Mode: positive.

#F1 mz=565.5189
mass=81.068;height=119
mass=83.085;height=88 <C6H11+>
mass=95.084;height=164 <C7H11+>
mass=97.100;height=140 <C7H13+>
mass=121.098;height=115
mass=135.116;height=155 <C10H15+>
mass=139.110;height=102 <C9H15O+>
mass=149.131;height=79 <C11H17+>
mass=153.126;height=87 <C10H17O+>
mass=167.140;height=117
mass=177.162;height=93 <C13H21+>
mass=181.159;height=76
mass=247.242;height=322 <C18H31+>
mass=265.251;height=999 <C18H33O+>
mass=266.253;height=100
mass=283.263;height=152 <C18H35O2+>
mass=529.495;height=148 <C36H65O2+ (2 H2O lost)>
mass=563.422;height=188
Which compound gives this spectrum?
Composition C36H69O4+; not identified further. Elutes at 7.0 min.

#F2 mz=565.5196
mass=81.070;height=152 <C6H9+>
mass=83.084;height=137
mass=95.085;height=164 <C7H11+>
mass=97.100;height=104 <C7H13+>
mass=107.088;height=79
mass=113.132;height=64 <C8H17+>
mass=121.101;height=114 <C9H13+>
mass=139.113;height=106
mass=163.147;height=114 <C12H19+>
mass=177.168;height=70
mass=223.248;height=68
mass=247.239;height=358
mass=265.252;height=999 <C18H33O+>
mass=266.260;height=182
mass=283.268;height=154
mass=547.516;height=122
mass=562.422;height=83
mass=563.426;height=256
Which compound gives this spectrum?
Composition C36H69O4+; not identified further. Elutes at 7.1 min.

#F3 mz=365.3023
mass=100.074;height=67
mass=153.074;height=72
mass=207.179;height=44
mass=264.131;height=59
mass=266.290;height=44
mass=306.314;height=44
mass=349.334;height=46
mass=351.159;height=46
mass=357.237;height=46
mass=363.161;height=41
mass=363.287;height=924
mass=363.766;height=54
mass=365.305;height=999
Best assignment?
Unknown. Elutes at 7.1 min.

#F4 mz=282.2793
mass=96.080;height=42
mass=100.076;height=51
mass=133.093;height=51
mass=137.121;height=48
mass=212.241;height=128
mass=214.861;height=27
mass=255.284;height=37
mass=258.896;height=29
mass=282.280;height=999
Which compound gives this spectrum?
Not annotated. Elutes at 7.3 min.

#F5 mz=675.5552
mass=81.070;height=63 <C6H9+>
mass=83.084;height=105
mass=95.083;height=55
mass=109.100;height=62 <C8H13+>
mass=135.116;height=80 <C10H15+>
mass=147.116;height=81 <C11H15+>
mass=161.131;height=58 <C12H17+>
mass=163.148;height=89
mass=189.161;height=71
mass=215.179;height=70 <C16H23+>
mass=261.183;height=64 <C17H25O2+>
mass=265.251;height=82 <C18H33O+>
mass=283.262;height=298 <C18H35O2+>
mass=284.261;height=78
mass=321.257;height=58 <C24H33+>
mass=339.271;height=72
mass=357.277;height=999 <C24H37O2+>
mass=358.280;height=267
What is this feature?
Composition C42H75O6+; not identified further. Likely class: Steroids and steroid derivatives. Elutes at 8.5 min.

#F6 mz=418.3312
mass=120.082;height=134
mass=123.044;height=24 <C7H7O2+>
mass=149.061;height=28
mass=166.085;height=606 <C9H12NO2+>
mass=167.092;height=82 <C9H13NO2+•>
mass=273.222;height=27
mass=372.326;height=60 <C25H42NO+ (CH2O2 lost)>
mass=398.359;height=29
mass=403.354;height=28
mass=404.364;height=39
mass=416.316;height=49
mass=418.331;height=999 <precursor>
Best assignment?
Likely formula C26H43NO3 ([M+H]+, ion C26H44NO3+). Elutes at 7.1 min.

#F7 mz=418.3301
mass=83.086;height=26 <C6H11+>
mass=109.078;height=19
mass=117.066;height=29
mass=120.079;height=334 <C8H10N+>
mass=123.041;height=26
mass=123.117;height=39 <C9H15+>
mass=126.089;height=22
mass=137.060;height=44 <C8H9O2+>
mass=150.038;height=19
mass=150.055;height=48 <C8H8NO2+>
mass=153.056;height=23
mass=154.081;height=18
mass=166.084;height=224 <C9H12NO2+>
mass=167.093;height=28
mass=177.092;height=47
mass=341.175;height=20
mass=372.326;height=31 <C25H42NO+ (CH2O2 lost)>
mass=418.329;height=999 <precursor>
Identity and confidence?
Likely formula C26H43NO3 ([M+H]+, ion C26H44NO3+). Elutes at 7.0 min.

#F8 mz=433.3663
mass=123.080;height=49 <C8H11O+>
mass=151.074;height=999 <C9H11O2+>
mass=152.079;height=106
mass=177.090;height=42 <C11H13O2+>
mass=191.105;height=187 <C12H15O2+>
mass=205.121;height=97 <C13H17O2+>
Best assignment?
Likely formula C28H48O3 ([M+H]+, ion C28H49O3+). Elutes at 7.3 min.
Candidates for C28H48O3 [M+H]+, with the chance of each: 13'-Hydroxy-gamma-tocopherol, Cc1c(O)cc2c(c1C)OC(C)(CCCC(C)CCCC(C)CCCC(C)CO)CC2 (30%) | Cc1cc(O)c(C)c2c1OC(C)(CCCC(C)CCCC(C)CCCC(C)CO)CC2 (in silico) (4%) | something else (66%)

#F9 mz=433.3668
mass=123.080;height=47 <C8H11O+>
mass=151.074;height=999 <C9H11O2+>
mass=152.077;height=55
mass=191.107;height=198
mass=205.122;height=77 <C13H17O2+>
mass=415.354;height=44 <C28H47O2+ (H2O lost)>
mass=433.365;height=50 <precursor>
Annotation?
Likely formula C28H48O3 ([M+H]+, ion C28H49O3+). Likely class: Prenol lipids. Elutes at 7.3 min.
Candidates for C28H48O3 [M+H]+, with the chance of each: 13'-Hydroxy-gamma-tocopherol, Cc1c(O)cc2c(c1C)OC(C)(CCCC(C)CCCC(C)CCCC(C)CO)CC2 (30%) | Cc1cc(O)c(C)c2c1OC(C)(CCCC(C)CCCC(C)CCCC(C)CO)CC2 (in silico) (4%) | something else (66%)

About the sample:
Species: Homo sapiens
MS platform: maXis
Run details: extract: methanol-water (1:1); method: reverse phase C18, ESI positive, maXis II; clinical group: healthy; material: feces
Study: twin study
